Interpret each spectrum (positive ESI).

{"Spectrum": 1, "SelectedIonMz": 596.2908, "PrecursorCharge": "1+", "msms": {"173.0810": [100.0, "C8H13O4+"], "217.1072": [79.1, "C10H17O5+"], "155.0704": [78.4, "C8H11O3+"], "389.1809": [23.7, "C18H29O9+"], "433.2070": [21.4, "C20H33O10+"], "111.0441": [21.4, "C6H7O2+"], "345.1547": [13.1, "C16H25O8+"], "561.2538": [10.8, "C26H41O13+ (loss of H2O + NH3)"], "89.0597": [6.9, "C4H9O2+"], "129.0547": [5.6, "C6H9O3+"], "83.0493": [5.4, "C5H7O+"], "199.0965": [5.1, "C10H15O4+"], "261.1331": [4.8, "C12H21O6+"], "133.0859": 4.0}}
Assignment: Ion C26H46NO14+, likely [M+NH4]+ of C26H42O14; structure open. Likely class: Carboxylic acids and derivatives. (p = 0.91). Eluted at 446 s.
Candidates for C26H42O14 [M+NH4]+, with the chance of each: O=C(O)CCCCC(=O)OCCOCCOC(=O)CCCCC(=O)OCCOCCOC(=O)CCCCC(=O)O (in silico): 19%; other: 81%

{"Spectrum": 2, "SelectedIonMz": 265.1799, "PrecursorCharge": "1+", "msms": {"247.1694": [100.0, "C16H23O2+ (loss of H2O)"], "265.1804": [90.3, "C16H25O3+ precursor"], "205.1588": [72.0, "C14H21O+ (loss of C2H4O2)"], "191.1067": [65.5, "C12H15O2+ (loss of C4H10O)"], "219.1744": [37.0, "C15H23O+ (loss of CH2O2)"], "145.1012": [36.2, "C11H13+"], "159.1170": [31.4, "C12H15+"], "201.1638": [26.6, "C15H21+ (loss of CH2O2 + H2O)"], "205.1230": [17.8, "C13H17O2+ (loss of C3H8O)"], "107.0855": [13.4, "C8H11+"], "149.0962": [12.6, "C10H13O+"], "163.1118": [12.5, "C11H15O+"], "247.1332": 11.9, "131.0856": [11.4, "C10H11+"]}}
Assignment: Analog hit: parthenolide | C=C1C(=O)OC2C1CCC(C)=CCCC1(C)OC21 | [M+H]+ | delta +16.0313 | +CH4. So [M+H]+ of C16H24O3. The scaffold is a hypothesis. Eluted at 469 s.

{"Spectrum": 3, "SelectedIonMz": 385.3175, "PrecursorCharge": "1+", "msms": {"385.3176": [100.0, "C20H41N4O3+ precursor"], "154.1591": [29.5, "C10H20N+"], "280.2386": [21.8, "C16H30N3O+"], "238.2165": [21.5, "C15H28NO+"], "325.2966": [17.2, "C18H37N4O+ (loss of C2H4O2)"], "298.2380": [16.5, "C17H32NO3+ (loss of C3H9N3)"], "149.0963": [16.3, "C10H13O+"], "95.0856": [12.5, "C7H11+"], "95.0492": [12.4, "C6H7O+"], "81.0701": [10.8, "C6H9+"], "179.1544": [10.4, "C11H19N2+"], "163.1119": [10.2, "C11H15O+"], "93.0699": [9.8, "C7H9+"], "107.0856": [9.4, "C8H11+"]}}
Assignment: Tentative composition C20H41N4O3+. (p = 0.76). Eluted at 438 s.

{"Spectrum": 4, "SelectedIonMz": 389.1959, "PrecursorCharge": "1+", "msms": {"191.0704": [100.0, "C11H11O3+"], "389.1953": [57.2, "C22H29O6+ precursor"], "131.0493": [47.2, "C9H7O+"], "371.1856": [13.9, "C22H27O5+ (loss of H2O)"], "173.0597": [13.9, "C11H9O2+"], "325.1807": [9.7, "C21H25O3+ (loss of CH2O2 + H2O)"], "93.0701": [9.3, "C7H9+"], "95.0856": [8.9, "C7H11+"], "145.0649": [8.6, "C10H9O+"], "105.0699": [8.5, "C8H9+"], "109.0650": [8.1, "C7H9O+"], "353.1748": [8.0, "C22H25O4+ (loss of 2 H2O)"], "219.0651": [7.9, "C12H11O4+"], "119.0857": [7.7, "C9H11+"]}}
Assignment: Ion formula C22H29O6+; adduct and structure open. (p = 1.00). Eluted at 471 s.

{"Spectrum": 5, "SelectedIonMz": 497.1920, "PrecursorCharge": "1+", "msms": {"150.0914": [100.0, "C9H12NO+"], "226.0500": [26.5, "C13H8NO3+"], "268.0606": [24.9, "C15H10NO4+"], "363.1341": [23.7, "C21H19N2O4+"], "405.1445": [23.1, "C23H21N2O5+ (loss of C3H8O3)"], "240.0656": [15.6, "C14H10NO3+"], "447.1550": [9.2, "C25H23N2O6+ (loss of CH6O2)"], "465.1662": [8.4, "C25H25N2O7+ (loss of CH4O)"], "89.0598": [7.3, "C4H9O2+"], "282.0764": [7.0, "C16H12NO4+"], "328.0818": [5.6, "C17H14NO6+"], "133.0860": [5.5, "C6H13O3+"], "300.0867": [5.2, "C16H14NO5+"], "99.0441": [4.9, "C5H7O2+"]}}
Assignment: Ion C26H29N2O8+, likely [M+H]+ of C26H28N2O8; structure open. (p = 0.85). Eluted at 483 s.

{"Spectrum": 6, "SelectedIonMz": 313.1471, "PrecursorCharge": "1+", "msms": {"107.0492": [100.0, "C7H7O+"], "295.1360": [84.4, "C16H23O3S+ (loss of H2O)"], "121.0648": [48.7, "C8H9O+"], "185.0268": [46.3, "C8H9O3S+"], "147.0805": [32.5, "C10H11O+"], "133.0649": [17.4, "C9H9O+"], "161.0963": [12.9, "C11H13O+"], "225.0580": [12.5, "C11H13O3S+ (loss of C5H12O)"], "81.0701": [10.4, "C6H9+"], "105.0699": [9.3, "C8H9+"], "95.0856": [9.3, "C7H11+"], "97.1012": [9.2, "C7H13+"], "313.1451": [7.8, "C16H25O4S+ precursor"], "119.0856": [7.6, "C9H11+"]}}
Assignment: Ion formula C16H25O4S+; adduct and structure open. (p = 0.98). Eluted at 461 s.

{"Spectrum": 7, "SelectedIonMz": 293.1385, "PrecursorCharge": "1+", "msms": {"261.1123": [100.0, "C15H17O4+ (loss of CH4O)"], "243.1017": [84.6, "C15H15O3+ (loss of CH6O2)"], "215.1069": [68.4, "C14H15O2+ (loss of C2H6O3)"], "233.1173": [63.7, "C14H17O3+ (loss of C2H4O2)"], "293.1387": [45.6, "C16H21O5+ precursor"], "141.0546": [40.5, "C7H9O3+"], "97.0648": [23.7, "C6H9O+"], "275.1278": [23.2, "C16H19O4+ (loss of H2O)"], "219.1017": [23.0, "C13H15O3+ (loss of C3H6O2)"], "159.1169": [21.9, "C12H15+"], "187.1118": [20.5, "C13H15O+"], "193.0495": [19.6, "C10H9O4+"], "201.0909": [18.4, "C13H13O2+ (loss of C3H8O3)"], "275.1640": 17.8}}
Assignment: Ion formula C16H21O5+; adduct and structure open. (p = 1.00). Eluted at 501 s.

{"Spectrum": 8, "SelectedIonMz": 244.1545, "PrecursorCharge": "1+", "msms": {"144.1020": [100.0, "C7H14NO2+"], "84.0809": [67.8, "C5H10N+ tetrahydropyridinium (piperidine type)"], "128.0706": [10.7, "C6H10NO2+"], "170.0812": [3.3, "C8H12NO3+ (loss of C4H10O)"]}}
Assignment: Level 2: Icaridin acid | C12H21NO4 | [M+H]+ | CCC(C)OC(=O)N1CCCCC1CC(=O)O. Eluted at 458 s.

{"Spectrum": 9, "SelectedIonMz": 311.2218, "PrecursorCharge": "1+", "msms": {"293.2111": [100.0, "C18H29O3+ (loss of H2O)"], "247.2057": [31.3, "C17H27O+ (loss of CH2O2 + H2O)"], "275.2007": [24.5, "C18H27O2+ (loss of 2 H2O)"], "179.1431": [12.2, "C12H19O+"], "177.1273": [10.7, "C12H17O+"], "265.2164": [10.6, "C17H29O2+ (loss of CH2O2)"], "237.1483": [10.5, "C14H21O3+ (loss of C4H10O)"], "153.1275": [10.5, "C10H17O+"], "171.0111": 9.9, "123.0786": 9.8, "185.0267": 9.4, "195.1379": [9.1, "C12H19O2+"], "159.1170": [8.0, "C12H15+"], "257.1899": [7.0, "C18H25O+ (loss of 3 H2O)"]}}
Assignment: Ion formula C18H31O4+; adduct and structure open. (p = 0.99). Eluted at 489 s.

{"Spectrum": 10, "SelectedIonMz": 375.2166, "PrecursorCharge": "1+", "msms": {"357.2064": [100.0, "C22H29O4+ (loss of H2O)"], "151.0754": [61.5, "C9H11O2+"], "177.0911": [57.0, "C11H13O2+"], "131.0856": [34.0, "C10H11+"], "159.0806": [32.4, "C11H11O+"], "375.2163": [28.2, "C22H31O5+ precursor"], "133.1012": [22.8, "C10H13+"], "283.1333": 22.3, "207.1377": [21.5, "C13H19O2+"], "339.1959": [19.4, "C22H27O3+ (loss of 2 H2O)"], "93.0700": [17.4, "C7H9+"], "189.1272": [17.1, "C13H17O+"], "105.0699": [15.2, "C8H9+"], "161.0962": [15.0, "C11H13O+"]}}
Assignment: Ion formula C22H31O5+; adduct and structure open. (p = 1.00). Eluted at 466 s.

{"Spectrum": 11, "SelectedIonMz": 385.2585, "PrecursorCharge": "1+", "msms": {"149.0962": [100.0, "C10H13O+"], "107.0492": [62.4, "C7H7O+"], "163.1118": [60.9, "C11H15O+"], "95.0492": [50.5, "C6H7O+"], "93.0699": [48.7, "C7H9+"], "107.0856": [42.1, "C8H11+"], "81.0701": [40.9, "C6H9+"], "83.0856": [38.0, "C6H11+"], "111.0805": [31.9, "C7H11O+"], "95.0856": [29.2, "C7H11+"], "119.0855": [27.5, "C9H11+"], "81.0336": [27.3, "C5H5O+"], "125.0961": [27.3, "C8H13O+"], "109.1012": [26.7, "C8H13+"]}}
Assignment: Ion C21H37O6+, likely [M+H]+ of C21H36O6; structure open. (p = 0.96). Eluted at 430 s.

{"Spectrum": 12, "SelectedIonMz": 371.3019, "PrecursorCharge": "1+", "msms": {"371.3020": [100.0, "C19H39N4O3+ precursor"], "154.1591": [33.0, "C10H20N+"], "266.2229": [31.3, "C15H28N3O+"], "224.2008": [26.0, "C14H26NO+"], "311.2808": [23.9, "C17H35N4O+ (loss of C2H4O2)"], "284.2221": [17.9, "C16H30NO3+ (loss of C3H9N3)"], "179.1543": [11.3, "C11H19N2+"], "354.2752": [8.5, "C19H36N3O3+ (loss of NH3)"], "95.0856": [8.3, "C7H11+"], "81.0701": [7.4, "C6H9+"], "326.2438": [6.1, "C17H32N3O3+ (loss of C2H7N)"], "196.1812": [5.7, "C11H22N3+"], "155.1430": [4.9, "C10H19O+"], "241.2278": [4.0, "C14H29N2O+"]}}
Assignment: Ion formula C19H39N4O3+; adduct and structure open. (p = 0.97). Eluted at 400 s.

{"Spectrum": 13, "SelectedIonMz": 483.2127, "PrecursorCharge": "1+", "msms": {"326.1026": [100.0, "C18H16NO5+"], "284.0919": [84.6, "C16H14NO4+"], "358.1288": [84.4, "C19H20NO6+"], "270.0764": [18.3, "C15H12NO4+"], "89.0598": 5.2, "296.0917": [5.1, "C17H14NO4+"], "298.1077": [5.1, "C17H16NO4+"], "451.1877": [4.0, "C25H27N2O6+ (loss of CH4O)"], "133.0862": 3.0}}
Assignment: Ion formula C26H31N2O7+; adduct and structure open. (p = 0.99). Eluted at 469 s.

{"Spectrum": 14, "SelectedIonMz": 332.1527, "PrecursorCharge": "1+", "msms": {"185.0268": [100.0, "C8H9O3S+"], "265.0892": [53.1, "C14H17O3S+ (loss of CH9NO2)"], "199.0424": [50.4, "C9H11O3S+"], "184.1248": [49.2, "C14H16+•"], "171.0111": [40.7, "C7H7O3S+"], "301.1106": [37.2, "C14H21O5S+ (loss of CH5N)"], "213.0580": [33.6, "C10H13O3S+"], "283.0991": [33.0, "C14H19O4S+ (loss of CH7NO)"], "227.0738": [26.2, "C11H15O3S+"], "241.0891": [24.3, "C12H17O3S+ (loss of C3H9NO2)"], "183.1167": [14.6, "C14H15+"], "223.0426": 14.6, "279.1048": [13.9, "C15H19O3S+ (loss of 2 H2O + NH3)"], "315.1251": 13.8}}
Assignment: Ion formula C15H26NO5S+; adduct and structure open. (p = 0.99). Eluted at 452 s.

{"Spectrum": 15, "SelectedIonMz": 326.2690, "PrecursorCharge": "1+", "msms": {"308.2585": [100.0, "C19H34NO2+ (loss of H2O)"], "82.0653": [44.9, "C5H8N+"], "181.1587": [35.4, "C12H21O+"], "110.0601": [23.1, "C6H8NO+"], "80.0497": [15.4, "C5H6N+"], "94.0651": [13.8, "C6H8N+"], "112.0756": [12.5, "C6H10NO+"], "290.2477": [12.2, "C19H32NO+ (loss of 2 H2O)"], "97.1012": [9.4, "C7H13+"], "81.0700": [7.5, "C6H9+"], "83.0857": [6.7, "C6H11+"], "93.0699": [6.6, "C7H9+"], "119.0855": [5.9, "C9H11+"], "95.0855": [4.9, "C7H11+"]}}
Assignment: Ion formula C19H36NO3+; adduct and structure open. (p = 0.99). Eluted at 522 s.

{"Spectrum": 16, "SelectedIonMz": 412.2904, "PrecursorCharge": "1+", "msms": {"183.1381": [100.0, "C11H19O2+"], "89.0598": [19.3, "C4H9O2+"], "145.0860": [14.8, "C7H13O3+"], "133.0860": [10.0, "C6H13O3+"], "99.0441": [7.5, "C5H7O2+"], "87.0442": [5.4, "C4H7O2+"], "177.1124": [4.8, "C8H17O4+"], "139.1118": [4.4, "C9H15O+"]}}
Assignment: Ion C19H42NO8+, likely [M+NH4]+ of C19H38O8; structure open. (p = 0.98). Eluted at 476 s.

{"Spectrum": 17, "SelectedIonMz": 703.3563, "PrecursorCharge": "1+", "msms": {"120.0808": [100.0, "C8H10N+"], "159.0924": [94.7, "C10H11N2+"], "86.0965": [64.9, "C5H12N+"], "159.0807": [43.7, "C11H11O+"], "284.1028": [42.9, "C15H14N3O3+"], "223.0866": [40.3, "C14H11N2O+"], "703.3563": [37.2, "C36H47N8O7+ precursor"], "256.1078": [34.2, "C14H14N3O2+"], "172.0717": [31.1, "C6H10N3O3+"], "289.1915": [28.0, "C17H25N2O2+"], "188.0708": [25.7, "C11H10NO2+"], "686.3309": [24.1, "C36H44N7O7+ (loss of NH3)"], "290.1500": [23.0, "C15H20N3O3+"], "130.0653": [22.0, "C9H8N+"]}}
Assignment: Ion C36H47N8O7+, likely [M+H]+ of C36H46N8O7; structure open. (p = 0.98). Eluted at 436 s.

{"Spectrum": 18, "SelectedIonMz": 467.1816, "PrecursorCharge": "1+", "msms": {"150.0914": [100.0, "C9H12NO+"], "274.1074": [18.1, "C15H16NO4+"], "256.0968": [12.2, "C15H14NO3+"], "405.1810": [8.1, "C24H25N2O4+ (loss of CH2O3)"], "214.0862": [7.4, "C13H12NO2+"], "423.1915": [6.0, "C24H27N2O5+ (loss of CO2)"], "377.1860": [5.0, "C23H25N2O3+ (loss of C2H2O4)"], "122.0964": 3.9, "330.0973": 3.8, "258.1126": 3.5}}
Assignment: Tentative composition C25H27N2O7+. (p = 0.72). Eluted at 444 s.

{"Spectrum": 19, "SelectedIonMz": 469.1970, "PrecursorCharge": "1+", "msms": {"326.1025": [100.0, "C18H16NO5+"], "344.1132": [82.5, "C18H18NO6+"], "300.1233": [63.2, "C17H18NO4+"], "284.0919": [48.6, "C16H14NO4+"], "270.0762": [32.3, "C15H12NO4+"], "312.0865": [30.8, "C17H14NO5+"], "268.0970": [30.4, "C16H14NO3+"], "272.1280": [22.4, "C16H18NO3+"], "99.0441": [15.0, "C5H7O2+"], "226.0862": [15.0, "C14H12NO2+"], "240.1018": [12.8, "C15H14NO2+"], "89.0598": 10.4, "296.0916": [7.8, "C17H14NO4+"], "133.0858": 6.5}}
Assignment: Ion formula C25H29N2O7+; adduct and structure open. (p = 0.94). Eluted at 419 s.

{"Spectrum": 20, "SelectedIonMz": 536.2122, "PrecursorCharge": "1+", "msms": {"149.0234": [100.0, "C8H5O3+"], "207.0654": [48.2, "C11H11O4+"], "265.1072": [33.4, "C14H17O5+"], "295.1177": [30.9, "C15H19O6+"], "89.0598": [13.1, "C4H9O2+"], "193.0495": [9.8, "C10H9O4+"], "189.0548": [6.1, "C11H9O3+"], "251.0908": [4.4, "C13H15O5+"], "161.0599": 3.2, "501.1784": 3.2}}
Assignment: Ion C26H34NO11+, likely [M+NH4]+ of C26H30O11; structure open. (p = 0.98). Eluted at 479 s.

{"Spectrum": 21, "SelectedIonMz": 481.1971, "PrecursorCharge": "1+", "msms": {"150.0914": [100.0, "C9H12NO+"], "99.0441": [23.5, "C5H7O2+"], "288.1232": [13.1, "C16H18NO4+"], "435.1918": [9.4, "C25H27N2O5+ (loss of CH2O2)"], "344.1133": [7.1, "C18H18NO6+"], "256.0970": [6.8, "C15H14NO3+"], "100.0474": 6.5, "284.0918": [5.6, "C16H14NO4+"], "89.0598": 5.4, "133.0859": 5.4, "326.1029": [5.0, "C18H16NO5+"], "437.2067": [4.7, "C25H29N2O5+ (loss of CO2)"], "463.1858": [4.4, "C26H27N2O6+ (loss of H2O)"], "270.0763": [4.3, "C15H12NO4+"]}}
Assignment: Ion C26H29N2O7+, likely [M+H]+ of C26H28N2O7; structure open. (p = 0.84). Eluted at 503 s.

{"Spectrum": 22, "SelectedIonMz": 603.2812, "PrecursorCharge": "1+", "msms": {"448.1868": [100.0, "C25H26N3O5+"], "150.0914": [57.4, "C9H12NO+"], "436.1867": [47.1, "C24H26N3O5+"], "585.2698": [12.4, "C33H37N4O6+ (loss of H2O)"], "603.2781": [8.8, "C33H39N4O7+ precursor"], "430.1761": [8.1, "C25H24N3O4+"], "89.0599": 7.3, "327.1337": [5.8, "C18H19N2O4+"], "122.0964": [5.4, "C8H12N+"], "454.1970": [4.4, "C24H28N3O6+"], "408.1922": 3.6, "99.0442": 3.4, "567.2581": 3.4, "122.0603": 3.4}}
Assignment: Ion C33H39N4O7+, likely [M+H]+ of C33H38N4O7; structure open. Likely class: Tetrapyrroles and derivatives. (p = 0.98). Eluted at 517 s.
Candidates for C33H38N4O7 [M+H]+, with the chance of each: CCc1c(Cc2[nH]c3c(c2C)C(=O)CC3=C2N=C(C=C3NC(=O)C(C(O)CO)=C3C)C(C)C2CCC(=O)O)[nH]c(C=O)c1C (in silico): 15%; other: 85%

{"Spectrum": 23, "SelectedIonMz": 506.2020, "PrecursorCharge": "1+", "msms": {"265.1071": [100.0, "C14H17O5+"], "149.0234": [95.0, "C8H5O3+"], "207.0653": [68.9, "C11H11O4+"], "189.0547": [4.9, "C11H9O3+"], "161.0597": 3.8}}
Assignment: Ion C25H32NO10+, likely [M+NH4]+ of C25H28O10; structure open. (p = 0.96). Eluted at 503 s.
Candidates for C25H28O10 [M+NH4]+, with the chance of each: CC(O)COC(=O)c1ccc(C(=O)OCC(C)OC(=O)c2ccc(C(=O)OCC(C)O)cc2)cc1: 6%; CC(O)COC(=O)c1ccccc1C(=O)OCC(C)OC(=O)c1ccccc1C(=O)OCC(C)O (in silico): 4%; other: 90%

{"Spectrum": 24, "SelectedIonMz": 327.1625, "PrecursorCharge": "1+", "msms": {"185.0267": [100.0, "C8H9O3S+"], "309.1517": [90.6, "C17H25O3S+ (loss of H2O)"], "107.0492": [75.0, "C7H7O+"], "121.0649": [37.8, "C8H9O+"], "147.0805": [32.3, "C10H11O+"], "309.2257": 21.7, "225.0581": [20.3, "C11H13O3S+"], "133.0648": [20.0, "C9H9O+"], "327.1605": [17.8, "C17H27O4S+ precursor"], "171.0111": [16.3, "C7H7O3S+"], "199.0423": [15.4, "C9H11O3S+"], "83.0857": [13.7, "C6H11+"], "161.0960": [13.3, "C11H13O+"], "81.0700": [13.1, "C6H9+"]}}
Assignment: Tentative composition C17H27O4S+. (p = 0.76). Eluted at 510 s.

{"Spectrum": 25, "SelectedIonMz": 328.2485, "PrecursorCharge": "1+", "msms": {"265.1800": [100.0, "C16H25O3+ (loss of C2H9NO)"], "247.1695": [41.6, "C16H23O2+ (loss of C2H11NO2)"], "219.1744": [18.4, "C15H23O+"], "205.1588": 12.5, "191.1067": 9.3, "283.1909": [8.7, "C16H27O4+ (loss of C2H7N)"], "293.1747": 7.1, "293.1384": 5.8, "145.1012": [5.8, "C11H13+"], "159.1170": [5.6, "C12H15+"], "275.1641": 5.2, "119.0856": [4.9, "C9H11+"], "265.1459": 4.9, "107.0856": [4.7, "C8H11+"]}}
Assignment: Ion C18H34NO4+, likely [M+NH4]+ of C18H30O4; structure open. (p = 0.99). Eluted at 467 s.

{"Spectrum": 26, "SelectedIonMz": 330.1735, "PrecursorCharge": "1+", "msms": {"295.1362": [100.0, "C16H23O3S+ (loss of H2O + NH3)"], "107.0492": [37.1, "C7H7O+"], "313.1467": [27.3, "C16H25O4S+ (loss of NH3)"], "185.0267": [25.2, "C8H9O3S+"], "121.0648": [18.8, "C8H9O+"], "147.0804": [12.7, "C10H11O+"], "225.0581": 8.2, "133.0648": [6.3, "C9H9O+"], "161.0962": [5.5, "C11H13O+"], "97.1013": [5.4, "C7H13+"], "199.0422": [4.1, "C9H11O3S+"], "81.0701": 3.7, "95.0855": 3.3}}
Assignment: Ion formula C16H28NO4S+; adduct and structure open. (p = 1.00). Eluted at 462 s.

{"Spectrum": 27, "SelectedIonMz": 423.1912, "PrecursorCharge": "1+", "msms": {"377.1862": [100.0, "C23H25N2O3+ (loss of CH2O2)"], "150.0914": [90.9, "C9H12NO+"], "349.1913": [46.3, "C22H25N2O2+ (loss of C2H2O3)"], "405.1813": [43.0, "C24H25N2O4+ (loss of H2O)"], "286.1076": [29.8, "C16H16NO4+"], "240.1021": [25.0, "C15H14NO2+"], "242.1177": [17.4, "C15H16NO2+"], "108.0809": [11.5, "C7H10N+"], "212.1070": [9.8, "C14H14NO+"], "423.1932": [7.1, "C24H27N2O5+ precursor"], "226.0859": [4.7, "C14H12NO2+"], "307.1810": [4.0, "C20H23N2O+"], "268.0961": 3.6, "122.0965": 3.5}}
Assignment: Ion C24H27N2O5+, likely [M+H]+ of C24H26N2O5; structure open. (p = 0.86). Eluted at 469 s.

{"Spectrum": 28, "SelectedIonMz": 279.1592, "PrecursorCharge": "1+", "msms": {"279.1595": [100.0, "C16H23O4+ precursor"], "261.1488": [70.2, "C16H21O3+ (loss of H2O)"], "219.1380": [45.4, "C14H19O2+ (loss of C2H4O2)"], "173.1329": 39.9, "159.1171": [38.1, "C12H15+"], "159.0806": [37.7, "C11H11O+"], "233.1536": [36.7, "C15H21O2+ (loss of CH2O2)"], "201.1273": [36.2, "C14H17O+ (loss of C2H6O3)"], "93.0699": [35.7, "C7H9+"], "215.1433": [33.4, "C15H19O+ (loss of CH2O2 + H2O)"], "243.1381": [33.3, "C16H19O2+ (loss of 2 H2O)"], "145.1013": [33.3, "C11H13+"], "131.0856": [31.0, "C10H11+"], "119.0856": [30.7, "C9H11+"]}}
Assignment: Level 3: related to the [M+H]+ ion of parthenolide, C=C1C(=O)OC2C1CCC(C)=CCCC1(C)OC21, with +CH2O (+30.0106 Da). That gives C16H22O4 ([M+H]+). Treat the relationship as a lead only. Eluted at 443 s.

{"Spectrum": 29, "SelectedIonMz": 344.2797, "PrecursorCharge": "1+", "msms": {"308.2587": [100.0, "C19H34NO2+ (loss of 2 H2O)"], "82.0653": [44.5, "C5H8N+"], "97.1013": [15.1, "C7H13+"], "94.0652": [13.2, "C6H8N+"], "93.0700": [12.4, "C7H9+"], "290.2481": [12.1, "C19H32NO+ (loss of 3 H2O)"], "81.0701": [11.0, "C6H9+"], "112.0757": [9.8, "C6H10NO+"], "91.0543": [9.0, "C7H7+"], "83.0857": [8.9, "C6H11+"], "110.0602": [8.7, "C6H8NO+"], "181.1588": [8.3, "C12H21O+"], "107.0856": [7.7, "C8H11+"], "95.0856": [7.4, "C7H11+"]}}
Assignment: Ion formula C19H38NO4+; adduct and structure open. (p = 0.99). Eluted at 426 s.

{"Spectrum": 30, "SelectedIonMz": 285.1848, "PrecursorCharge": "1+", "msms": {"121.0648": [100.0, "C8H9O+"], "285.1858": [32.0, "C19H25O2+ precursor"], "151.1118": [24.4, "C10H15O+"], "147.1169": [22.8, "C11H15+"], "267.1744": [11.8, "C19H23O+ (loss of H2O)"], "133.1012": [10.8, "C10H13+"], "107.0855": [6.6, "C8H11+"], "135.0804": [6.5, "C9H11O+"], "159.1169": [5.5, "C12H15+"], "173.0961": [5.4, "C12H13O+"], "95.0856": [5.1, "C7H11+"], "93.0698": [5.0, "C7H9+"], "147.0806": [4.8, "C10H11O+"], "81.0701": [4.5, "C6H9+"]}}
Assignment: C19H24O2, seen as [M+H]+. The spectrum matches Androsta-1,4-Dien-3,17-Dione, CC12C=CC(=O)C=C1CCC1C2CCC2(C)C(=O)CCC12 (MSI level 2). Eluted at 507 s.

{"Spectrum": 31, "SelectedIonMz": 247.1695, "PrecursorCharge": "1+", "msms": {"219.1744": [100.0, "C15H23O+ (loss of CO)"], "247.1694": [82.0, "C16H23O2+ precursor"], "145.1012": [56.8, "C11H13+"], "124.0870": 47.9, "159.1169": [46.8, "C12H15+ (loss of C4H8O2)"], "201.1638": [38.7, "C15H21+ (loss of CH2O2)"], "191.1066": [27.4, "C12H15O2+ (loss of C4H8)"], "205.1222": [13.4, "C13H17O2+ (loss of C3H6)"], "131.0856": [12.9, "C10H11+"], "119.0856": [10.8, "C9H11+"], "163.1117": [9.4, "C11H15O+ (loss of C5H8O)"], "105.0699": [7.8, "C8H9+"], "173.1323": [7.5, "C13H17+ (loss of C3H6O2)"], "187.1117": [7.5, "C13H15O+ (loss of C3H8O)"]}}
Assignment: Ion formula C16H23O2+; adduct and structure open. (p = 1.00) Possibly an in-source product of scan 25. Eluted at 465 s.

{"Spectrum": 32, "SelectedIonMz": 309.1335, "PrecursorCharge": "1+", "msms": {"231.1017": [100.0, "C14H15O3+ (loss of C2H6O3)"], "217.0863": [56.5, "C13H13O3+ (loss of C3H8O3)"], "199.0754": [53.2, "C13H11O2+"], "197.0808": [51.6, "C10H13O4+"], "291.1230": [46.7, "C16H19O5+ (loss of H2O)"], "263.1280": [43.3, "C15H19O4+ (loss of CH2O2)"], "259.0968": [42.3, "C15H15O4+ (loss of CH6O2)"], "195.1015": [40.6, "C11H15O3+"], "291.1955": 31.4, "203.1067": [26.6, "C13H15O2+"], "227.0702": [26.4, "C14H11O3+ (loss of C2H10O3)"], "85.0649": [25.3, "C5H9O+"], "189.0912": [25.0, "C12H13O2+"], "133.1012": [23.8, "C10H13+"]}}
Assignment: Ion C16H21O6+, likely [M+H]+ of C16H20O6; structure open. (p = 0.82). Eluted at 473 s.
Candidates for C16H20O6 [M+H]+, with the chance of each: COC1=C(OC)C(=O)C(CC=C(C)CCC(=O)O)=C(C)C1=O: 10%; COC1=C(OC)C(=O)C(CCC2(C)CCC(=O)O2)=C(C)C1=O: 7%; COCC12C(=O)C(OC)=CC(=O)C1CC=C(C)C2CC(=O)O: 5%; other: 78%

{"Spectrum": 33, "SelectedIonMz": 375.2165, "PrecursorCharge": "1+", "msms": {"357.2065": [100.0, "C22H29O4+ (loss of H2O)"], "375.2174": [55.9, "C22H31O5+ precursor"], "151.0755": [54.5, "C9H11O2+"], "177.0911": [49.5, "C11H13O2+"], "131.0857": [35.0, "C10H11+"], "99.0441": [34.7, "C5H7O2+"], "159.0805": [28.3, "C11H11O+"], "133.1013": [27.0, "C10H13+"], "109.1013": [24.3, "C8H13+"], "93.0699": [21.8, "C7H9+"], "283.1340": 21.1, "135.0806": [21.0, "C9H11O+"], "107.0856": [19.9, "C8H11+"], "81.0700": [19.4, "C6H9+"]}}
Assignment: Ion formula C22H31O5+; adduct and structure open. (p = 1.00). Eluted at 494 s.

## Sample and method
Source given for the study: environmental samples
MS platform: Q Exactive
Study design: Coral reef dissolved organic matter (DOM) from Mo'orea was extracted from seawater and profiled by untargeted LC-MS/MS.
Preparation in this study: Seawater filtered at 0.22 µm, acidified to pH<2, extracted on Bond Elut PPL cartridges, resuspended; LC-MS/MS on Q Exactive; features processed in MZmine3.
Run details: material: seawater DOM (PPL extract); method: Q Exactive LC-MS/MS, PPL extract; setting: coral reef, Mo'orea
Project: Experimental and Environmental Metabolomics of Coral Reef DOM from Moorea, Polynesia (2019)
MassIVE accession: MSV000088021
